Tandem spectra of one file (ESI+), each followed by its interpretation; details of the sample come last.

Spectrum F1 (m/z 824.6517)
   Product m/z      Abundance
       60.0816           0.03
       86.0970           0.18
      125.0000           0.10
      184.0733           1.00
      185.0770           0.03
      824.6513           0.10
Lipid: PC O-40:4 (C48H90NO7P, [M+H]+). Sum composition; the individual chains are not resolved. RT = 10.8 min.
Peaks: m/z 86.0970 C5H12N+; m/z 125.0000 C2H6O4P+; m/z 824.6513 precursor

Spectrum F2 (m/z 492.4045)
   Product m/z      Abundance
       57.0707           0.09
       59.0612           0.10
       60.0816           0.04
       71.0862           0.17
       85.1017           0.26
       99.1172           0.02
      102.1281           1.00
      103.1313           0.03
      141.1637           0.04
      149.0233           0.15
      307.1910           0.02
The ion is C30H54NO4+. Likely class: Benzene and substituted derivatives. Confidence 0.97. RT = 10.8 min.
Peaks: m/z 57.0707 C4H9+; m/z 71.0862 C5H11+; m/z 85.1017 C6H13+; m/z 149.0233 C8H5O3+

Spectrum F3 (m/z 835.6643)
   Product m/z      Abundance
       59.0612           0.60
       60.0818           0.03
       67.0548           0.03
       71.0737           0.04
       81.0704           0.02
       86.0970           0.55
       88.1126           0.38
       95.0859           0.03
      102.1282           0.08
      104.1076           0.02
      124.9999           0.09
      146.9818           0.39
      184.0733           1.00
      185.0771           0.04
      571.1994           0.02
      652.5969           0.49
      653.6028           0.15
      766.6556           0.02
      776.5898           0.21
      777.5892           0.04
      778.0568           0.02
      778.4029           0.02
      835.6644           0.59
The ion is C47H93N2NaO6P+. Likely class: Sphingolipids. Confidence 0.99. RT = 11.0 min.
Peaks: m/z 59.0612 C2H7N2+; m/z 86.0970 C5H12N+; m/z 88.1126 C5H14N+; m/z 102.1282 C6H16N+; m/z 146.9818 C2H5NaO4P+; m/z 777.5892 C43H83N2NaO6P+ loss of C4H10; m/z 835.6644 precursor

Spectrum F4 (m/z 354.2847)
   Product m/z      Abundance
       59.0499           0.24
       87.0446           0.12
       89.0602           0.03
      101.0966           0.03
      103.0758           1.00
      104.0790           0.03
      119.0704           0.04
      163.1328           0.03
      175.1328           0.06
C17H40NO6+; most likely C17H36O6 as [M+NH4]+. No structure assigned. Likely class: Organooxygen compounds. Confidence 0.95. RT = 10.8 min.
Peaks: m/z 59.0499 C3H7O+; m/z 87.0446 C4H7O2+; m/z 103.0758 C5H11O2+; m/z 175.1328 C9H19O3+
Possible structures for C17H36O6 [M+NH4]+ (probability): CCCCOCCOCCOCOCCOCCOCCCC 0.42; other 0.58

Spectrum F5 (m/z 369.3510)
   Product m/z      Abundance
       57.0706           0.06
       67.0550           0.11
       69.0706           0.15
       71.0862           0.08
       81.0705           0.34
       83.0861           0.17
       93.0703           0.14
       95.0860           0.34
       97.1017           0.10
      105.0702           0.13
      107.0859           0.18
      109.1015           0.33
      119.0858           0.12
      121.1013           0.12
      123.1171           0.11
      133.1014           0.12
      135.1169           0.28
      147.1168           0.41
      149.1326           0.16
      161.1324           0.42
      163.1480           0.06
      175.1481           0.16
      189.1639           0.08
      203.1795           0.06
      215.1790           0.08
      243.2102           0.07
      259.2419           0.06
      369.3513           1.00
The ion is C27H45+. Likely class: Steroids and steroid derivatives. May be an in-source fragment. Confidence 1.00. RT = 11.5 min.
Peaks: m/z 57.0706 C4H9+; m/z 67.0550 C5H7+; m/z 69.0706 C5H9+; m/z 71.0862 C5H11+; m/z 81.0705 C6H9+; m/z 83.0861 C6H11+; m/z 93.0703 C7H9+; m/z 95.0860 C7H11+; m/z 97.1017 C7H13+; m/z 105.0702 C8H9+; m/z 107.0859 C8H11+; m/z 109.1015 C8H13+; m/z 119.0858 C9H11+; m/z 121.1013 C9H13+; m/z 123.1171 C9H15+; m/z 133.1014 C10H13+; m/z 135.1169 C10H15+; m/z 147.1168 C11H15+; m/z 149.1326 C11H17+; m/z 161.1324 C12H17+; m/z 163.1480 C12H19+; m/z 175.1481 C13H19+; m/z 189.1639 C14H21+; m/z 203.1795 C15H23+; m/z 215.1790 C16H23+; m/z 243.2102 C18H27+; m/z 259.2419 C19H31+; m/z 369.3513 precursor

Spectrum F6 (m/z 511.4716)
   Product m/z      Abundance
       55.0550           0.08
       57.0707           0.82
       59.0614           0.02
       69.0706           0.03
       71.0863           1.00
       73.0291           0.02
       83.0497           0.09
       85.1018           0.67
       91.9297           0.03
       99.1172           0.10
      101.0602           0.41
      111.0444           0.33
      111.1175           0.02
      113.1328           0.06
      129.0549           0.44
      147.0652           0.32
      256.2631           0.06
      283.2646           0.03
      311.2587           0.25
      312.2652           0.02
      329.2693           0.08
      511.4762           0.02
The ion is C32H63O4+. Likely class: Fatty Acyls. Confidence 0.99. RT = 10.9 min.
Peaks: m/z 55.0550 C4H7+; m/z 57.0707 C4H9+; m/z 71.0863 C5H11+; m/z 83.0497 C5H7O+; m/z 85.1018 C6H13+; m/z 99.1172 C7H15+; m/z 101.0602 C5H9O2+; m/z 111.0444 C6H7O2+; m/z 113.1328 C8H17+; m/z 129.0549 C6H9O3+; m/z 147.0652 C6H11O4+; m/z 311.2587 C19H35O3+; m/z 329.2693 C19H37O4+; m/z 511.4762 precursor

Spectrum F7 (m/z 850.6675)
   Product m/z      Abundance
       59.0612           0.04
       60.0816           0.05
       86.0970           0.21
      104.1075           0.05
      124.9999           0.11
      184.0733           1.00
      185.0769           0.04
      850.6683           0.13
ether phosphatidylcholine; PC O-42:5; C50H92NO7P; [M+H]+. RT = 10.8 min.
Peaks: m/z 60.0816 C3H10N+; m/z 86.0970 C5H12N+; m/z 104.1075 C5H14NO+; m/z 124.9999 C2H6O4P+; m/z 850.6683 precursor

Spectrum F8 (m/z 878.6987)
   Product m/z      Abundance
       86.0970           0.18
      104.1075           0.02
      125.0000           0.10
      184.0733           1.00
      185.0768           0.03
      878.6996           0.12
ether phosphatidylcholine; PC O-44:5; C52H96NO7P; [M+H]+. RT = 11.2 min.
Peaks: m/z 86.0970 C5H12N+; m/z 125.0000 C2H6O4P+; m/z 878.6996 precursor

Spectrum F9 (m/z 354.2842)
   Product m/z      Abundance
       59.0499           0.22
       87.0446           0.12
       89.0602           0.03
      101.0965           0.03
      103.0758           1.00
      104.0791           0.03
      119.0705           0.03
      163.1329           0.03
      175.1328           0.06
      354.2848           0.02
C17H40NO6+; most likely C17H36O6 as [M+NH4]+. No structure assigned. Likely class: Organooxygen compounds. Confidence 0.95. RT = 11.4 min.
Peaks: m/z 59.0499 C3H7O+; m/z 87.0446 C4H7O2+; m/z 103.0758 C5H11O2+; m/z 175.1328 C9H19O3+; m/z 354.2848 precursor
Possible structures for C17H36O6 [M+NH4]+ (probability): CCCCOCCOCCOCOCCOCCOCCCC 0.42; other 0.58

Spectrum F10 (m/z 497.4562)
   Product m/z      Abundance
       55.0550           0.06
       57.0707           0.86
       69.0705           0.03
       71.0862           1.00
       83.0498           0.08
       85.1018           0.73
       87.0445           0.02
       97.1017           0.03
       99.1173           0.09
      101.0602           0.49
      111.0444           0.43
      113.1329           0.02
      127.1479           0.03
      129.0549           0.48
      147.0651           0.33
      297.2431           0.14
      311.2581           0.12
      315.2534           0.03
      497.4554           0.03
The ion is C31H61O4+. Likely class: Fatty Acyls. Confidence 0.99. RT = 11.1 min.
Peaks: m/z 55.0550 C4H7+; m/z 57.0707 C4H9+; m/z 71.0862 C5H11+; m/z 83.0498 C5H7O+; m/z 85.1018 C6H13+; m/z 99.1173 C7H15+; m/z 101.0602 C5H9O2+; m/z 111.0444 C6H7O2+; m/z 129.0549 C6H9O3+; m/z 147.0651 C6H11O4+; m/z 297.2431 C18H33O3+; m/z 311.2581 C19H35O3+; m/z 497.4554 precursor

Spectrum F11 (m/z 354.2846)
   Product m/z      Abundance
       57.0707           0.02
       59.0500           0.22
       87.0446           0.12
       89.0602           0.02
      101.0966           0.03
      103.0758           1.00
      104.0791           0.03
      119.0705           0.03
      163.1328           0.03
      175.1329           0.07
C17H40NO6+; most likely C17H36O6 as [M+NH4]+. No structure assigned. Likely class: Organooxygen compounds. Confidence 0.95. RT = 10.9 min.
Peaks: m/z 59.0500 C3H7O+; m/z 87.0446 C4H7O2+; m/z 103.0758 C5H11O2+; m/z 175.1329 C9H19O3+
Possible structures for C17H36O6 [M+NH4]+ (probability): CCCCOCCOCCOCOCCOCCOCCCC 0.42; other 0.58

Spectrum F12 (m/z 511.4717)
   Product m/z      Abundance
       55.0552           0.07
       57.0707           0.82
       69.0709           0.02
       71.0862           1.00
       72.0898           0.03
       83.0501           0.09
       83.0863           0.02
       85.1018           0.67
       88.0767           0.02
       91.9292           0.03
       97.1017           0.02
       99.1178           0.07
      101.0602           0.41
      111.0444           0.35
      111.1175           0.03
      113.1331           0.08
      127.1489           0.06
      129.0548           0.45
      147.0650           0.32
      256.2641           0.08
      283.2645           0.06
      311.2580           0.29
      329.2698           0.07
The ion is C32H63O4+. Likely class: Fatty Acyls. Confidence 0.99. RT = 11.2 min.
Peaks: m/z 55.0552 C4H7+; m/z 57.0707 C4H9+; m/z 71.0862 C5H11+; m/z 83.0501 C5H7O+; m/z 85.1018 C6H13+; m/z 99.1178 C7H15+; m/z 101.0602 C5H9O2+; m/z 111.0444 C6H7O2+; m/z 113.1331 C8H17+; m/z 127.1489 C9H19+; m/z 129.0548 C6H9O3+; m/z 147.0650 C6H11O4+; m/z 283.2645 C18H35O2+; m/z 311.2580 C19H35O3+; m/z 329.2698 C19H37O4+

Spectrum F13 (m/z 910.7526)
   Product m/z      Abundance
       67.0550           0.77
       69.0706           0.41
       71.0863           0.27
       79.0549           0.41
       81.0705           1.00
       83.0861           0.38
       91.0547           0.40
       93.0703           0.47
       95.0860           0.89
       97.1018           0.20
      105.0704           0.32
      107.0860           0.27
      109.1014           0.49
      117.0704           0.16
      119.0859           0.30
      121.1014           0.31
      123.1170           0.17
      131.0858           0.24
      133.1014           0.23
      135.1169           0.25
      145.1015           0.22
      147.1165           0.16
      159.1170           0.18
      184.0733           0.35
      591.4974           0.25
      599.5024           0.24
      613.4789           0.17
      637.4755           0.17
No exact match. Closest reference: TG 52:7 ([M+NH4]+ 866.7232), shifted by +44.0262 (+C2H4O). Formula C57H96O7, [M+NH4]+. The formula is firmer than the structure. RT = 11.7 min.
Peaks: m/z 67.0550 C5H7+; m/z 69.0706 C5H9+; m/z 71.0863 C5H11+; m/z 79.0549 C6H7+; m/z 81.0705 C6H9+; m/z 83.0861 C6H11+; m/z 91.0547 C7H7+; m/z 93.0703 C7H9+; m/z 95.0860 C7H11+; m/z 97.1018 C7H13+; m/z 105.0704 C8H9+; m/z 107.0860 C8H11+; m/z 109.1014 C8H13+; m/z 117.0704 C9H9+; m/z 119.0859 C9H11+; m/z 121.1014 C9H13+; m/z 123.1170 C9H15+; m/z 131.0858 C10H11+; m/z 133.1014 C10H13+; m/z 135.1169 C10H15+; m/z 145.1015 C11H13+; m/z 147.1165 C11H15+; m/z 159.1170 C12H15+; m/z 591.4974 C37H67O5+

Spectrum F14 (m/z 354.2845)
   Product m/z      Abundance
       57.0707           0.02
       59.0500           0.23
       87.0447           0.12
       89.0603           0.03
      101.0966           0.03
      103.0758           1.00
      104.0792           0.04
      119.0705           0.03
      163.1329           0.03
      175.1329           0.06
C17H40NO6+; most likely C17H36O6 as [M+NH4]+. No structure assigned. Likely class: Organooxygen compounds. Confidence 0.95. RT = 11.1 min.
Peaks: m/z 59.0500 C3H7O+; m/z 87.0447 C4H7O2+; m/z 103.0758 C5H11O2+; m/z 175.1329 C9H19O3+
Possible structures for C17H36O6 [M+NH4]+ (probability): CCCCOCCOCCOCOCCOCCOCCCC 0.42; other 0.58

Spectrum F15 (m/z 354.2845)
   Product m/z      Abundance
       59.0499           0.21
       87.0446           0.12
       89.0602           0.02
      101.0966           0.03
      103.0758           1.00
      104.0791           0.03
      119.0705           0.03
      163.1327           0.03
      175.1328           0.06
C17H40NO6+; most likely C17H36O6 as [M+NH4]+. No structure assigned. Likely class: Organooxygen compounds. Confidence 0.95. RT = 11.5 min.
Peaks: m/z 59.0499 C3H7O+; m/z 87.0446 C4H7O2+; m/z 103.0758 C5H11O2+; m/z 175.1328 C9H19O3+
Possible structures for C17H36O6 [M+NH4]+ (probability): CCCCOCCOCCOCOCCOCCOCCCC 0.42; other 0.58

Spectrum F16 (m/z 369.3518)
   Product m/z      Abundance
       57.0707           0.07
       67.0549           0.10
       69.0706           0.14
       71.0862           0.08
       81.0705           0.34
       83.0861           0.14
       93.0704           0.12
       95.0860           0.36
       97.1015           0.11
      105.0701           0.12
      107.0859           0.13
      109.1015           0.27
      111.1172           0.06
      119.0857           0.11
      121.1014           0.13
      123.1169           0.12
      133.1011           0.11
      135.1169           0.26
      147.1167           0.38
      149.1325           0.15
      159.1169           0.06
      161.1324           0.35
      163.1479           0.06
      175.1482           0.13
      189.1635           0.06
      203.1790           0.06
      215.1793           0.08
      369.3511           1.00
The ion is C27H45+. Likely class: Steroids and steroid derivatives. Confidence 1.00. RT = 11.3 min.
Peaks: m/z 57.0707 C4H9+; m/z 67.0549 C5H7+; m/z 69.0706 C5H9+; m/z 71.0862 C5H11+; m/z 81.0705 C6H9+; m/z 83.0861 C6H11+; m/z 93.0704 C7H9+; m/z 95.0860 C7H11+; m/z 97.1015 C7H13+; m/z 105.0701 C8H9+; m/z 107.0859 C8H11+; m/z 109.1015 C8H13+; m/z 111.1172 C8H15+; m/z 119.0857 C9H11+; m/z 121.1014 C9H13+; m/z 123.1169 C9H15+; m/z 133.1011 C10H13+; m/z 135.1169 C10H15+; m/z 147.1167 C11H15+; m/z 149.1325 C11H17+; m/z 159.1169 C12H15+; m/z 161.1324 C12H17+; m/z 163.1479 C12H19+; m/z 175.1482 C13H19+; m/z 189.1635 C14H21+; m/z 203.1790 C15H23+; m/z 215.1793 C16H23+; m/z 369.3511 precursor

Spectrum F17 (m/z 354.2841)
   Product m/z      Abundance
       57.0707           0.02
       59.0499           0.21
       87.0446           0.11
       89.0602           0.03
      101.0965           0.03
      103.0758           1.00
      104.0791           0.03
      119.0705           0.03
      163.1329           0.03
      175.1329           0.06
C17H40NO6+; most likely C17H36O6 as [M+NH4]+. No structure assigned. Likely class: Organooxygen compounds. Confidence 0.95. RT = 11.7 min.
Peaks: m/z 59.0499 C3H7O+; m/z 87.0446 C4H7O2+; m/z 103.0758 C5H11O2+; m/z 175.1329 C9H19O3+
Possible structures for C17H36O6 [M+NH4]+ (probability): CCCCOCCOCCOCOCCOCCOCCCC 0.42; other 0.58

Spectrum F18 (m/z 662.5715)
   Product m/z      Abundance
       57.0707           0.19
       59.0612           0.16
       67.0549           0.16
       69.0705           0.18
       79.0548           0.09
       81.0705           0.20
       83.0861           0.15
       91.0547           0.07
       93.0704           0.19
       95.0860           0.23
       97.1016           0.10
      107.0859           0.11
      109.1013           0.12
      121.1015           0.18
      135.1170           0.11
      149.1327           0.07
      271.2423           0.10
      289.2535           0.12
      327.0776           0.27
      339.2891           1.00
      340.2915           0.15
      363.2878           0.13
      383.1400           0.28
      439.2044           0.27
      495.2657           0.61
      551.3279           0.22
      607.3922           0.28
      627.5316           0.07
Lipid: DG 18:1_20:3 (C41H72O5, [M+NH4]+). RT = 10.9 min.
Peaks: m/z 57.0707 C4H9+; m/z 67.0549 C5H7+; m/z 69.0705 C5H9+; m/z 79.0548 C6H7+; m/z 81.0705 C6H9+; m/z 83.0861 C6H11+; m/z 91.0547 C7H7+; m/z 93.0704 C7H9+; m/z 95.0860 C7H11+; m/z 97.1016 C7H13+; m/z 107.0859 C8H11+; m/z 109.1013 C8H13+; m/z 121.1015 C9H13+; m/z 135.1170 C10H15+; m/z 149.1327 C11H17+; m/z 271.2423 C20H31+; m/z 289.2535 C20H33O+; m/z 339.2891 C21H39O3+

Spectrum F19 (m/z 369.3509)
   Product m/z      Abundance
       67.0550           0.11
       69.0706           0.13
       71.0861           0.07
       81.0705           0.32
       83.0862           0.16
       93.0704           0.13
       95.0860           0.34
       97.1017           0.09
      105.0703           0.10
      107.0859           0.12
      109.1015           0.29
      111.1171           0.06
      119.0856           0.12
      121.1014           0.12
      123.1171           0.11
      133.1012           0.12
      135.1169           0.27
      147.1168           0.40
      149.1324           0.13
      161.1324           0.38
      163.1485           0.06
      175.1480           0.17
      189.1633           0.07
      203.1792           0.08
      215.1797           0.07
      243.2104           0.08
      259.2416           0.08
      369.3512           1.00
The ion is C27H45+. Likely class: Steroids and steroid derivatives. May be an in-source fragment. Confidence 1.00. RT = 11.6 min.
Peaks: m/z 67.0550 C5H7+; m/z 69.0706 C5H9+; m/z 71.0861 C5H11+; m/z 81.0705 C6H9+; m/z 83.0862 C6H11+; m/z 93.0704 C7H9+; m/z 95.0860 C7H11+; m/z 97.1017 C7H13+; m/z 105.0703 C8H9+; m/z 107.0859 C8H11+; m/z 109.1015 C8H13+; m/z 111.1171 C8H15+; m/z 119.0856 C9H11+; m/z 121.1014 C9H13+; m/z 123.1171 C9H15+; m/z 133.1012 C10H13+; m/z 135.1169 C10H15+; m/z 147.1168 C11H15+; m/z 149.1324 C11H17+; m/z 161.1324 C12H17+; m/z 163.1485 C12H19+; m/z 175.1480 C13H19+; m/z 189.1633 C14H21+; m/z 203.1792 C15H23+; m/z 215.1797 C16H23+; m/z 243.2104 C18H27+; m/z 259.2416 C19H31+; m/z 369.3512 precursor

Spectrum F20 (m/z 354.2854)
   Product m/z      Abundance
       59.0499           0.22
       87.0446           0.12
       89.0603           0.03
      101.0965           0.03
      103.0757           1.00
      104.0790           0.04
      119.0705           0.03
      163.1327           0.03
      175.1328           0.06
C17H40NO6+; most likely C17H36O6 as [M+NH4]+. No structure assigned. Likely class: Organooxygen compounds. Confidence 0.95. RT = 11.2 min.
Peaks: m/z 59.0499 C3H7O+; m/z 87.0446 C4H7O2+; m/z 103.0757 C5H11O2+; m/z 175.1328 C9H19O3+
Possible structures for C17H36O6 [M+NH4]+ (probability): CCCCOCCOCCOCOCCOCCOCCCC 0.42; other 0.58

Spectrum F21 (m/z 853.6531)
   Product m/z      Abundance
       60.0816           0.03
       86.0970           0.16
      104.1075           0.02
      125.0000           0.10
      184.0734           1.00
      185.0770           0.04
Unknown. RT = 10.9 min

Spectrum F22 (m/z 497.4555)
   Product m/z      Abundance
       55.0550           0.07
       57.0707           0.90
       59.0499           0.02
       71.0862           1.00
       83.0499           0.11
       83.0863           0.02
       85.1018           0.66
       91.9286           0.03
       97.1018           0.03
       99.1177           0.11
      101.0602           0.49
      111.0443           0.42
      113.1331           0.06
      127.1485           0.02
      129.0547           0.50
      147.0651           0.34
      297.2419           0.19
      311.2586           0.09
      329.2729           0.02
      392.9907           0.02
The ion is C31H61O4+. Likely class: Fatty Acyls. Confidence 0.99. RT = 10.9 min.
Peaks: m/z 55.0550 C4H7+; m/z 57.0707 C4H9+; m/z 71.0862 C5H11+; m/z 83.0499 C5H7O+; m/z 85.1018 C6H13+; m/z 99.1177 C7H15+; m/z 101.0602 C5H9O2+; m/z 111.0443 C6H7O2+; m/z 113.1331 C8H17+; m/z 129.0547 C6H9O3+; m/z 147.0651 C6H11O4+; m/z 297.2419 C18H33O3+; m/z 311.2586 C19H35O3+

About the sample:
Organism: Homo sapiens
Sample: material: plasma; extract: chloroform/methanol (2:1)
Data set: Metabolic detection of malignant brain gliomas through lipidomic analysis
